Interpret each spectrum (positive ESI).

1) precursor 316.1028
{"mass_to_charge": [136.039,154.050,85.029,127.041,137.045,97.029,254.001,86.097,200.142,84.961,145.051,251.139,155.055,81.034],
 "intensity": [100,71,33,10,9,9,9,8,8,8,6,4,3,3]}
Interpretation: Ion C13H18NO8+, likely [M+H]+ of C13H17NO8; structure open. RT 1.0 min.
Fragment ions: 154.050 C7H8NO3+; 136.039 C7H6NO2+; 97.029 C5H5O2+; 86.097 C5H12N+; 85.029 C4H5O2+

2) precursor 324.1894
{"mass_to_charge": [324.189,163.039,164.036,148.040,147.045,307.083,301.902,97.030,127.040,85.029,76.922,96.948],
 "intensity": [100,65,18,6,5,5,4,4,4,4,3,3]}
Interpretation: Ion C14H27N3NaO4+, likely [M+Na]+ of C14H27N3O4; structure open. This ion alone may not settle the call. RT 1.4 min.
Fragment ions: 324.189 precursor; 163.039 C9H7O3+; 148.040 C8H6NO2+; 85.029 C4H5O2+

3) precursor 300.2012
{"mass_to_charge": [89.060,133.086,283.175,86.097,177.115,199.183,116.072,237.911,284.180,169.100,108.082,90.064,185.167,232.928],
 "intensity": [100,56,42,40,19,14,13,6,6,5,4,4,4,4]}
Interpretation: Composition C12H30NO7+; not identified further. Likely class: Organooxygen compounds. RT 1.5 min.
Fragment ions: 283.175 C12H27O7+ (loss of NH3); 133.086 C6H13O3+; 89.060 C4H9O2+

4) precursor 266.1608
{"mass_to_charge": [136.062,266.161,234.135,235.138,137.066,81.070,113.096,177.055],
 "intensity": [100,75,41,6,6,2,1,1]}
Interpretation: Ion C12H20N5O2+, likely [M+H]+ of C12H19N5O2; structure open. Likely class: Imidazopyrimidines. RT 1.8 min.
Fragment ions: 266.161 precursor; 234.135 C11H16N5O+ (loss of CH4O); 136.062 C5H6N5+

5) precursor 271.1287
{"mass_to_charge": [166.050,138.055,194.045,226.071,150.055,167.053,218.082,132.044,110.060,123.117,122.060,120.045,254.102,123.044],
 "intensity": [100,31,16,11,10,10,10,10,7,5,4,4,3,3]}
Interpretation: Ion formula probably C12H19N2O5+. RT 1.9 min.
Structure candidates for C12H15NO5 [M+NH4]+, most likely first: 0.11 CCOC1Oc2cc(OC)ccc2N(OC)C1=O (in silico); 0.89 not listed
Fragment ions: 226.071 C10H12NO5+ (loss of C2H7N); 218.082 C12H12NO3+ (loss of 2 H2O + NH3); 194.045 C9H8NO4+ (loss of C3H11NO); 166.050 C8H8NO3+; 150.055 C8H8NO2+; 138.055 C7H8NO2+; 132.044 C8H6NO+; 123.117 C9H15+; 122.060 C7H8NO+; 120.045 C7H6NO+; 110.060 C6H8NO+

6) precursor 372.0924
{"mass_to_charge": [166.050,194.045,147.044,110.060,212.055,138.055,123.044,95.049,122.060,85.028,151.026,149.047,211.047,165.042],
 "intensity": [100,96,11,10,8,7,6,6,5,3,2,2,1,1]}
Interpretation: Level 3: related to the [M+H]+ ion of DIMBOA + O-Hex, COc1ccc2c(c1)OC(OC1OC(CO)C(O)C(O)C1O)C(=O)N2O, with -H2 (-2.0157 Da). Formula C15H17NO10, [M+H]+. Treat the relationship as a lead only. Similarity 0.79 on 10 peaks. RT 1.9 min.
Fragment ions: 212.055 C9H10NO5+; 194.045 C9H8NO4+; 166.050 C8H8NO3+; 138.055 C7H8NO2+; 122.060 C7H8NO+; 110.060 C6H8NO+; 95.049 C6H7O+; 85.028 C4H5O2+

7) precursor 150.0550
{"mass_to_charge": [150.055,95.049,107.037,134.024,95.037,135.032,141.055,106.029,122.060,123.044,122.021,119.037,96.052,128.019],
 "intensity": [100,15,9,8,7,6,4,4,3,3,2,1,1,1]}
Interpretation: Composition C8H8NO2+; not identified further. RT 2.0 min.
Fragment ions: 150.055 precursor; 135.032 C7H5NO2+•; 134.024 C7H4NO2+ (loss of CH4); 123.044 C7H7O2+ (loss of HCN); 122.060 C7H8NO+ (loss of CO); 107.037 C6H5NO+•; 106.029 C6H4NO+ (loss of C2H4O); 95.049 C6H7O+ (loss of C2HNO); 95.037 C5H5NO+•

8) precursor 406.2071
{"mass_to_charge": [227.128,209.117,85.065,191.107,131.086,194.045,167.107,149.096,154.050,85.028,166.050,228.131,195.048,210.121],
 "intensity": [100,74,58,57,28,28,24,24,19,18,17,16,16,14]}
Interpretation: Composition C18H32NO9+; not identified further. Likely class: Fatty Acyls. RT 2.0 min.
Fragment ions: 227.128 C12H19O4+; 209.117 C12H17O3+; 194.045 C9H8NO4+; 191.107 C12H15O2+; 167.107 C10H15O2+; 166.050 C8H8NO3+; 154.050 C7H8NO3+; 149.096 C10H13O+; 131.086 C10H11+; 85.065 C5H9O+; 85.028 C4H5O2+

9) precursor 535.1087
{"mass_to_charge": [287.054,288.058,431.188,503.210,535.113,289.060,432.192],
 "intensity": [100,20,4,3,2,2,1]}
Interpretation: Composition C24H23O14+; not identified further. Likely class: Flavonoids. RT 2.2 min.
Fragment ions: 535.113 precursor; 287.054 C15H11O6+

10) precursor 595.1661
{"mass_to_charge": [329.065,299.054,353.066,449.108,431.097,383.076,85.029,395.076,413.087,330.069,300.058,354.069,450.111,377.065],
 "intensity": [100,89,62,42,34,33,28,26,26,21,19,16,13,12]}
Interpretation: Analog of isovitexin 2''-O-rhamnoside (CC1OC(OC2C(c3c(O)cc4oc(-c5ccc(O)cc5)cc(=O)c4c3O)OC(CO)C(O)C2O)C(O)C(O)C1O); mass difference +15.9949, +O. Likely C27H30O15, observed as [M+H]+. Reads as an extra oxygen (hydroxylated or oxidized form). RT 2.3 min.
Fragment ions: 449.108 C21H21O11+; 431.097 C21H19O10+; 413.087 C21H17O9+; 383.076 C20H15O8+; 353.066 C19H13O7+; 329.065 C17H13O7+; 299.054 C16H11O6+; 85.029 C4H5O2+

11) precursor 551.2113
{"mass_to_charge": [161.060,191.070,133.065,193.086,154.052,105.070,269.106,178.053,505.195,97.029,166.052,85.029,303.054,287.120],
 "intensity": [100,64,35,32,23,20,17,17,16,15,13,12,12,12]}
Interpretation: Composition C27H35O12+; not identified further. RT 2.3 min.
Fragment ions: 193.086 C11H13O3+; 191.070 C11H11O3+; 161.060 C10H9O2+; 133.065 C9H9O+; 105.070 C8H9+; 85.029 C4H5O2+

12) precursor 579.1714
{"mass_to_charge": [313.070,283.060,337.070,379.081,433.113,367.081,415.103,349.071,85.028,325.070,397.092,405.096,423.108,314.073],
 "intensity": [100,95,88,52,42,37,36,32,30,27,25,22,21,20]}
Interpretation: Composition C27H31O14+; not identified further. RT 2.4 min.
Fragment ions: 433.113 C21H21O10+; 415.103 C21H19O9+; 397.092 C21H17O8+; 367.081 C20H15O7+; 337.070 C19H13O6+; 325.070 C18H13O6+; 313.070 C17H13O6+; 283.060 C16H11O5+; 85.028 C4H5O2+

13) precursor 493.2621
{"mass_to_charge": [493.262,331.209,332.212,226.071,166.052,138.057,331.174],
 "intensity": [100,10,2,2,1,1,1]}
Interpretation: Ion C21H42NaO11+, likely [M+Na]+ of C21H42O11; structure open. RT 2.5 min.
Fragment ions: 493.262 precursor; 331.209 C15H32NaO6+; 331.174 C14H28NaO7+

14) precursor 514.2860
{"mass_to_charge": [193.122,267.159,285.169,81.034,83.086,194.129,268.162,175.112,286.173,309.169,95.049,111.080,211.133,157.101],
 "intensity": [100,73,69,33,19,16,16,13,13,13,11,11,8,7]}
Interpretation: Ion C22H44NO12+, likely [M+NH4]+ of C22H40O12; structure open. RT 2.5 min.
Fragment ions: 267.159 C15H23O4+; 211.133 C12H19O3+; 193.122 C12H17O2+; 175.112 C12H15O+; 157.101 C12H13+; 111.080 C7H11O+; 95.049 C6H7O+; 83.086 C6H11+; 81.034 C5H5O+

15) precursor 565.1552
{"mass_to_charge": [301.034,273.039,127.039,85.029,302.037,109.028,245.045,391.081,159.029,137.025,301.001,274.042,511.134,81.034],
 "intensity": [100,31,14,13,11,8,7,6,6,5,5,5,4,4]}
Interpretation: Ion C26H29O14+, likely [M+H]+ of C26H28O14; structure open. RT 2.6 min.
Fragment ions: 301.034 C15H9O7+; 273.039 C14H9O6+; 245.045 C13H9O5+; 159.029 C6H7O5+; 127.039 C6H7O3+; 109.028 C6H5O2+; 85.029 C4H5O2+; 81.034 C5H5O+

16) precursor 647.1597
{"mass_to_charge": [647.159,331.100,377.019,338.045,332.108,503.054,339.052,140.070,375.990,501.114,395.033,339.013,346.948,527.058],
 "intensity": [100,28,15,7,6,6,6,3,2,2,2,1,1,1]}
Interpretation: isorhamnetin-3-O-rutinoside, COc1cc(-c2oc3cc(O)cc(O)c3c(=O)c2OC2OC(COC3OC(C)C(O)C(O)C3O)C(O)C(O)C2O)ccc1O or a close isomer (C28H32O16, [M+Na]+). Likely class: Flavonoids. RT 2.7 min.
Structure candidates for C28H32O16 [M+Na]+, most likely first: 0.37 isorhamnetin-3-O-rutinoside, COc1cc(-c2oc3cc(O)cc(O)c3c(=O)c2OC2OC(COC3OC(C)C(O)C(O)C3O)C(O)C(O)C2O)ccc1O; 0.07 Isorhamnetin 3-O-neohesperidoside, COc1cc(-c2oc3cc(O)cc(O)c3c(=O)c2OC2OC(CO)C(O)C(O)C2OC2OC(C)C(O)C(O)C2O)ccc1O; 0.06 7-O-Methylrutin, COc1cc(O)c2c(=O)c(OC3OC(COC4OC(C)C(O)C(O)C4O)C(O)C(O)C3O)c(-c3ccc(O)c(O)c3)oc2c1; 0.04 Azaleatin 3-rutinoside, COc1cc(O)cc2oc(-c3ccc(O)c(O)c3)c(OC3OC(COC4OC(C)C(O)C(O)C4O)C(O)C(O)C3O)c(=O)c12; 0.46 not listed
Fragment ions: 647.159 precursor; 339.052 C9H16NaO12+; 331.100 C12H20NaO9+

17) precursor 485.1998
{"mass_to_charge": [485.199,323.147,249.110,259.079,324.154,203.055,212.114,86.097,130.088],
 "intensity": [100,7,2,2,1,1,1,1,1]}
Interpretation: Ion C21H34NaO11+, likely [M+Na]+ of C21H34O11; structure open. RT 2.7 min.
Fragment ions: 485.199 precursor; 323.147 C15H24NaO6+; 259.079 C9H16NaO7+; 249.110 C12H18NaO4+; 203.055 C8H11O6+

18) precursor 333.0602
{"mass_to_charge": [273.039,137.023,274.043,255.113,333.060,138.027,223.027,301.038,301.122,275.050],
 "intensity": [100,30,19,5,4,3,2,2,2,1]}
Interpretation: Ion C16H13O8+, likely [M+H]+ of C16H12O8; structure open. RT 2.9 min.
Structure candidates for C16H12O8 [M+H]+, most likely first: 0.13 COC(=O)C12Oc3cccc(O)c3C(=O)C1=C(O)OC=C(C)C2=O; 0.04 COC1(C(=O)c2ccc(O)c(O)c2)Oc2cc(O)cc(O)c2C1=O; 0.03 Xanthepinone, COC(=O)C1(O)C(=O)C(C)=COc2oc3cccc(O)c3c(=O)c21; 0.80 not listed
Fragment ions: 333.060 precursor; 273.039 C14H9O6+ (loss of C2H4O2); 137.023 C7H5O3+

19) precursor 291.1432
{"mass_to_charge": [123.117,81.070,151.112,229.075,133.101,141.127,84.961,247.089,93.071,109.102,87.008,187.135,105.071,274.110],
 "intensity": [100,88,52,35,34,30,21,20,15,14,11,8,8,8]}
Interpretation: Ion C13H23O7+, likely [M+H]+ of C13H22O7; structure open. RT 2.9 min.
Fragment ions: 151.112 C10H15O+; 141.127 C9H17O+; 133.101 C10H13+; 123.117 C9H15+; 105.071 C8H9+; 93.071 C7H9+; 87.008 C3H3O3+; 81.070 C6H9+

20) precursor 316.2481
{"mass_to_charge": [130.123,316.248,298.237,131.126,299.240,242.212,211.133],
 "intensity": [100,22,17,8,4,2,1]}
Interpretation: Composition C17H34NO4+; not identified further. RT 2.9 min.
Fragment ions: 316.248 precursor; 298.237 C17H32NO3+ (loss of H2O); 130.123 C7H16NO+

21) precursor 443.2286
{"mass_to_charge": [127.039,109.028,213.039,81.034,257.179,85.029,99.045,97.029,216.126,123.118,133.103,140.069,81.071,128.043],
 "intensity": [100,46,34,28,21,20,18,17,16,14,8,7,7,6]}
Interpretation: Composition C22H35O9+; not identified further. RT 3.1 min.
Fragment ions: 213.039 C9H9O6+; 127.039 C6H7O3+; 109.028 C6H5O2+; 99.045 C5H7O2+; 97.029 C5H5O2+; 85.029 C4H5O2+; 81.071 C6H9+; 81.034 C5H5O+

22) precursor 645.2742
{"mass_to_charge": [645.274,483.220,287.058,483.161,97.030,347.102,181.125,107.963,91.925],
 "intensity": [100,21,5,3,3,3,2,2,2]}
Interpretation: Ion C28H46NaO15+, likely [M+Na]+ of C28H46O15; structure open. This ion alone may not settle the call. RT 3.1 min.
Fragment ions: 645.274 precursor; 483.220 C22H36NaO10+

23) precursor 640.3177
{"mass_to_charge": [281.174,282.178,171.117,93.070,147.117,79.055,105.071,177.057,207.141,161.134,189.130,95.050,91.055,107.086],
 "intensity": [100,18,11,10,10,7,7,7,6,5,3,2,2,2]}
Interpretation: Ion C28H50NO15+, likely [M+NH4]+ of C28H46O15; structure open. RT 3.1 min.
Fragment ions: 281.174 C16H25O4+; 171.117 C13H15+; 147.117 C11H15+; 93.070 C7H9+; 79.055 C6H7+

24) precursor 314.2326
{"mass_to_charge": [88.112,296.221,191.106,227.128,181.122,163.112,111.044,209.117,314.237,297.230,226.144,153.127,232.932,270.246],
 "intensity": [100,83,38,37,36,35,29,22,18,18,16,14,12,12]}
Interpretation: Ion formula probably C17H32NO4+. RT 3.8 min.
Fragment ions: 296.221 C17H30NO3+ (loss of H2O); 227.128 C12H19O4+ (loss of C5H13N); 226.144 C12H20NO3+ (loss of C5H12O); 181.122 C11H17O2+; 163.112 C11H15O+; 153.127 C10H17O+; 111.044 C6H7O2+; 88.112 C5H14N+

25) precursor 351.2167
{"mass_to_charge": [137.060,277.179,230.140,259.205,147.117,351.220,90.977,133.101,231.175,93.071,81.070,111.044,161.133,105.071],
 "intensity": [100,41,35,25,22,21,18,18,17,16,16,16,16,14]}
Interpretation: Composition C20H31O5+; not identified further. RT 4.1 min.
Fragment ions: 351.220 precursor; 277.179 C17H25O3+ (loss of C3H6O2); 259.205 C18H27O+ (loss of C2H4O4); 231.175 C16H23O+; 161.133 C12H17+; 147.117 C11H15+; 137.060 C8H9O2+; 133.101 C10H13+; 111.044 C6H7O2+; 93.071 C7H9+; 81.070 C6H9+

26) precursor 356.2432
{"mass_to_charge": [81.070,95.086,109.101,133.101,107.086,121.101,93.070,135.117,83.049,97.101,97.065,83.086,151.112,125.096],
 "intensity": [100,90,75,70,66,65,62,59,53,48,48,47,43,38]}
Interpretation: Composition C19H34NO5+; not identified further. RT 5.1 min.
Fragment ions: 151.112 C10H15O+; 135.117 C10H15+; 133.101 C10H13+; 125.096 C8H13O+; 121.101 C9H13+; 109.101 C8H13+; 107.086 C8H11+; 97.101 C7H13+; 97.065 C6H9O+; 95.086 C7H11+; 93.070 C7H9+; 83.086 C6H11+; 83.049 C5H7O+; 81.070 C6H9+

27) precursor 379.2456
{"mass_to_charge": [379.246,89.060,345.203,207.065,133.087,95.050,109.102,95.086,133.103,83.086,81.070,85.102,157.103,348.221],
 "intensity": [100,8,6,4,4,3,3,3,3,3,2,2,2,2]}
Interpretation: Ion C20H36NaO5+, likely [M+Na]+ of C20H36O5; structure open. Likely class: Prenol lipids. RT 5.2 min.
Fragment ions: 379.246 precursor; 95.086 C7H11+; 95.050 C6H7O+; 85.102 C6H13+; 83.086 C6H11+; 81.070 C6H9+

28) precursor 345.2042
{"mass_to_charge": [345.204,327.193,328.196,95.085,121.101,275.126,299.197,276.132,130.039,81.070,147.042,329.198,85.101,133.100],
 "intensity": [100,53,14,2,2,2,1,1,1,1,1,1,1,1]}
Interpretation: Ion C19H30NaO4+, likely [M+Na]+ of C19H30O4; structure open. RT 5.4 min.
Fragment ions: 345.204 precursor; 327.193 C19H28NaO3+ (loss of H2O)

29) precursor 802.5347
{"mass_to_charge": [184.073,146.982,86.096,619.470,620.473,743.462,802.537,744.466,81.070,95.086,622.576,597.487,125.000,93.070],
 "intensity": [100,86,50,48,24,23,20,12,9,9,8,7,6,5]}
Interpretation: Composition C44H78NNaO8P+; not identified further. Likely class: Glycerophospholipids. RT 5.6 min.
Fragment ions: 802.537 precursor; 743.462 C41H69NaO8P+ (loss of C3H9N); 622.576 C39H76NO4+; 146.982 C2H5NaO4P+; 95.086 C7H11+; 93.070 C7H9+; 86.096 C5H12N+; 81.070 C6H9+

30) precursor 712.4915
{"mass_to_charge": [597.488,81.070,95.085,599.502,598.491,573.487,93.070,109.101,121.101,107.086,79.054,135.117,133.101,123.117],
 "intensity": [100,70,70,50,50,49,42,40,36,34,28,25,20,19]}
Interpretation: Composition C39H71NO8P+; not identified further. Likely class: Glycerophospholipids. RT 5.7 min.
Fragment ions: 573.487 C37H65O4+; 135.117 C10H15+; 133.101 C10H13+; 123.117 C9H15+; 121.101 C9H13+; 109.101 C8H13+; 107.086 C8H11+; 95.085 C7H11+; 93.070 C7H9+; 81.070 C6H9+; 79.054 C6H7+

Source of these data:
Sample origin: Zea mays with Bacillus subtilis
Instrument: Q-Exactive
Preparation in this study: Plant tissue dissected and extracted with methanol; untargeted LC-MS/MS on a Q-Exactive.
Extract: methanol
Material: corn plant tissue
Treatment: Bacillus subtilis inoculation
Title: Corn-Bacillus Interaction V
